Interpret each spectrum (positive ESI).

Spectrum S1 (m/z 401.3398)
365.3162 100 C27H41+ loss of 2 H2O
253.1922 70
255.2116 53 C19H27+
147.1165 51 C11H15+
133.1023 42 C10H13+
145.1015 42 C11H13+
213.1619 39 C16H21+
366.3228 38
215.1793 35 C16H23+
201.1615 35 C15H21+
Best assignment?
Composition C27H45O2+; not identified further. Likely class: Steroids and steroid derivatives. Retention time: 310 s.

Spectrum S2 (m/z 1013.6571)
518.3195 100
496.3383 52
459.2463 40
104.1068 32 C5H14NO+
519.3259 27
497.3437 12
184.0735 10
460.2479 9
1013.6619 6 C48H100N2NaO14P2+ (precursor)
520.3256 6
Annotation?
Composition C48H100N2NaO14P2+; not identified further. Likely class: Glycerophospholipids. Retention time: 355 s.

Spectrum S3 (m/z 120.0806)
103.0545 100 C8H7+ loss of NH3
120.0808 17 C8H10N+ (precursor)
104.0582 15
102.0456 11
118.0671 6
117.0589 3
What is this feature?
Composition C8H10N+; not identified further. Retention time: 27 s.

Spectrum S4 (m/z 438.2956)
266.2823 100 C18H36N+
267.2882 18
284.2965 17 C18H38NO+
98.9842 10 H4O4P+
155.0100 6 C3H8O5P+
213.1619 5 C16H21+
285.3012 5
299.2897 5
184.0720 4 C5H15NO4P+
253.1864 3
Best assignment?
Ion C21H45NO6P+, likely [M+H]+ of C21H44NO6P; structure open. Likely class: Glycerophospholipids. Retention time: 358 s.

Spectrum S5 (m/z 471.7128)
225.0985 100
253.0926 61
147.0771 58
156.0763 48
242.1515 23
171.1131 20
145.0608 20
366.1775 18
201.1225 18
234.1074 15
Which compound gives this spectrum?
Not annotated. Retention time: 155 s.

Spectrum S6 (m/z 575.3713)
504.3120 100 C29H46NO4S+ loss of H9NO3
505.3156 35
379.2971 29
250.1084 10
522.3246 9 C29H48NO5S+ loss of 2 H2O + NH3
506.3136 9
380.3023 9
126.0218 8 C2H8NO3S+
253.1952 8
145.1010 7 C11H13+
Annotation?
Ion C29H55N2O7S+, likely [M+NH4]+ of C29H51NO7S; structure open. Likely class: Steroids and steroid derivatives. Retention time: 286 s.
Chance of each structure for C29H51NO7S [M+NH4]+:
- CC(CCCC(C)C1CCC2C3C(O)CC4CC(O)CCC4(C)C3CC(O)C12C)C(=O)NCCS(=O)(=O)O 47%
- something else 53%

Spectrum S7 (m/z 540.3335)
504.3107 100 C29H46NO4S+ loss of 2 H2O
379.2970 63 C27H39O+
505.3143 43
253.1955 35
145.1019 33 C11H13+
159.1167 29 C12H15+
213.1634 28 C16H21+
126.0216 28 C2H8NO3S+
250.1091 27
227.1794 26 C17H23+
Identity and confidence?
Composition C29H50NO6S+; not identified further. Likely class: Steroids and steroid derivatives. Retention time: 287 s.

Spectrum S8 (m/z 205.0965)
146.0600 100 C9H8NO+ loss of C2H5NO
118.0645 73 C8H8N+ (*c1c[nH]c2ccccc12)
144.0800 47 C10H10N+ loss of CH3NO2
143.0730 32
132.0796 26 C9H10N+ (*Cc1c[nH]c2ccccc12)
142.0652 24 C10H8N+ loss of CH5NO2
170.0605 19 C11H8NO+ loss of H2O + NH3
130.0641 18 C9H8N+ indolylmethyl (quinolinium)
115.0533 18 C9H7+ loss of C2H6N2O2
188.0685 17 C11H10NO2+ loss of NH3
Best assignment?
[M+H]+, C11H12N2O2, C(N)(Cc1c[nH]c2ccccc12)C(=O)O, Tryptophan [level 2]. Class: Indoles and derivatives. Retention time: 47 s.

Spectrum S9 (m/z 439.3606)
439.3606 100 C24H47N4O3+ (precursor)
158.0925 58 C6H12N3O2+
175.1192 49 C6H15N4O2+
380.3143 27 C23H42NO3+ loss of CH5N3
116.0699 22 C5H10NO2+
422.3319 16
112.0871 11 C5H10N3+
381.3155 7
115.0870 7 C5H11N2O+
159.0932 7
Identity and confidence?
Ion C24H47N4O3+, likely [M+H]+ of C24H46N4O3; structure open. Likely class: Carboxylic acids and derivatives. Retention time: 345 s.

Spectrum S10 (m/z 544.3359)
485.2619 100 C23H43NaO7P+ loss of C3H9N
146.9811 39 C2H5NaO4P+
104.1066 30 C5H14NO+
339.2846 25 C19H40NaO3+
486.2639 24
184.0738 14
544.3372 10 C26H52NNaO7P+ (precursor)
393.3555 7
340.2938 7
487.2592 6
Best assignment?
Ion C26H52NNaO7P+, likely [M+Na]+ of C26H52NO7P; structure open. Likely class: Glycerophospholipids. Retention time: 364 s.

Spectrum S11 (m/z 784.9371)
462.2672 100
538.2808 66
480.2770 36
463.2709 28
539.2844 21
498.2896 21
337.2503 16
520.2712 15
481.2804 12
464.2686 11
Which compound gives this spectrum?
No confident match or formula. Retention time: 241 s.

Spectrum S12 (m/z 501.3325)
466.2966 100 C26H44NO4S+ loss of H2O + NH3
126.0220 71 C2H8NO3S+
341.2829 54
323.2717 42
467.3010 31
208.0616 21
464.2821 17
342.2824 15 C20H40NOS+
177.1275 15 C12H17O+
149.1321 15 C11H17+
What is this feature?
Taurolithocholic acid, CC(CCC(=O)NCCS(=O)(=O)O)C1CCC2C3CCC4CC(O)CCC4(C)C3CCC12C or a close isomer (C26H45NO5S, [M+NH4]+). Likely class: Steroids and steroid derivatives. Retention time: 301 s.
Chance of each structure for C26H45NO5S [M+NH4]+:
- Taurolithocholic acid, CC(CCC(=O)NCCS(=O)(=O)O)C1CCC2C3CCC4CC(O)CCC4(C)C3CCC12C 41%
- CC(CCC(=O)NCCS(=O)(=O)O)C1CCC2C3CCC4CC(O)CCC4(C)C3CC(C)C12 3%
- something else 56%

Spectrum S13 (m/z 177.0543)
149.0234 100 C8H5O3+ loss of C2H4
121.0287 46 C7H5O2+ loss of C3H4O
150.0269 12
111.0462 4
122.0325 4
167.0362 2
What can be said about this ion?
Composition C10H9O3+; not identified further. Retention time: 295 s.
Chance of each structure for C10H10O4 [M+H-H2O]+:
- Monoethyl phthalate, CCOC(=O)c1ccccc1C(=O)O 35%
- something else 65%

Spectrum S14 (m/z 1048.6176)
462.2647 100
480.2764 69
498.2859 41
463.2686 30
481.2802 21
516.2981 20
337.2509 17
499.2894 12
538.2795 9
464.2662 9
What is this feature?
Composition C52H94N3O14S2+; not identified further. Another ion of the same compound would help confirm this. Retention time: 243 s.

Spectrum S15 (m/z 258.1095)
124.9995 100 C2H6O4P+
184.0722 79 C5H15NO4P+ loss of C3H6O2
104.1078 70 C5H14NO+
114.0678 27
130.0486 21 C5H8NO3+
185.0775 15
132.1004 14 C6H14NO2+
197.1238 10
120.0839 9
166.0617 9 C5H13NO3P+ loss of C3H8O3
Which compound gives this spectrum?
Composition C8H21NO6P+; not identified further. Likely class: Glycerophospholipids. Retention time: 30 s.

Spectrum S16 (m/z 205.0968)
118.0652 100 C8H8N+ (*c1c[nH]c2ccccc12)
146.0607 93 C9H8NO+ loss of C2H5NO
144.0799 54 C10H10N+ loss of CH3NO2
143.0717 50
132.0807 32 C9H10N+ (*Cc1c[nH]c2ccccc12)
142.0645 25 C10H8N+ loss of CH5NO2
170.0581 23 C11H8NO+ loss of H2O + NH3
130.0639 17 C9H8N+ indolylmethyl (quinolinium)
188.0693 16 C11H10NO2+ loss of NH3
147.0610 15
Best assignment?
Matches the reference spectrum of Tryptophan. Formula C11H12N2O2, ion [M+H]+, structure NC(Cc1c[nH]c2ccccc12)C(=O)O. Isomers are not excluded. Compound class: Organoheterocyclic compounds / Indoles and derivatives. Retention time: 136 s.

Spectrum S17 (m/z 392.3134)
177.1268 100 C12H17O+
201.1639 89 C15H21+
339.2678 89 C24H35O+ loss of 2 H2O + NH3
161.1326 68 C12H17+
215.1783 67 C16H23+
321.2576 67 C24H33+ loss of H9NO3
175.1508 61
356.2906 55 C24H38NO+ loss of 2 H2O
133.1009 55 C10H13+
359.0222 51
Which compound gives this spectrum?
Ion C24H42NO3+, likely [M+H]+ of C24H41NO3; structure open. Likely class: Steroids and steroid derivatives. Retention time: 276 s.
Chance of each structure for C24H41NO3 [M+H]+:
- CC(CCC(N)=O)C1CCC2C3C(O)CC4CC(O)CCC4(C)C3CCC12C 15%
- CC(CCC(N)=O)C1CCC2C3CC(O)C4CC(O)CCC4(C)C3CCC12C (in silico) 8%
- something else 77%

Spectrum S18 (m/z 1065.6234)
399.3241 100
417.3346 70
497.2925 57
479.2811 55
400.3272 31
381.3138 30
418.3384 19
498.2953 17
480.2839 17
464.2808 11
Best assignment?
Composition C54H97O16S2+; not identified further. Likely class: Steroids and steroid derivatives. Retention time: 284 s.
Chance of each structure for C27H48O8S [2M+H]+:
- 5b-Cyprinol sulfate, CC(CCCC(CO)COS(=O)(=O)O)C1CCC2C3C(O)CC4CC(O)CCC4(C)C3CC(O)C12C 24%
- CC(CCCC(CO)COS(=O)(=O)O)C1CCC2C3C(O)CC4CC(O)CCC4(C)C3C(O)CC12C 7%
- CC(CCCC(C)(O)COS(=O)(=O)O)C1CCC2C3C(O)CC4CC(O)CCC4(C)C3CC(O)C12C 3%
- something else 66%

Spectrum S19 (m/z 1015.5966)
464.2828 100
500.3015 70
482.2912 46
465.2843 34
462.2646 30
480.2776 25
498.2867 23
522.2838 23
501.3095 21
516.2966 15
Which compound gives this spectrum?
No annotation. Retention time: 263 s.

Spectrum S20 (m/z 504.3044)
461.2611 100 C21H43NaO7P+ loss of C2H5N
341.3013 46 C21H41O3+
462.2657 22
195.0011 20 C3H9NaO6P+
443.2492 14 C21H41NaO6P+ loss of C2H7NO
342.3089 11
381.2941 8 C21H42NaO4+
120.9665 7 C2H2O4P+
504.3032 6 C23H48NNaO7P+ (precursor)
176.9939 5
What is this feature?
LPE 18:0, C23H48NO7P, [M+Na]+ (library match). Branching and the place of the chain on the backbone are not determined. (lysophosphatidylethanolamine). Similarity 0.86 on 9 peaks. Retention time: 382 s.

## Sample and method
Source given for the study: animalia
MS platform: maXis
Preparation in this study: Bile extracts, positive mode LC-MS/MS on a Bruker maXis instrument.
Method: positive mode LC-MS/MS, maXis
Material: bile
Dataset: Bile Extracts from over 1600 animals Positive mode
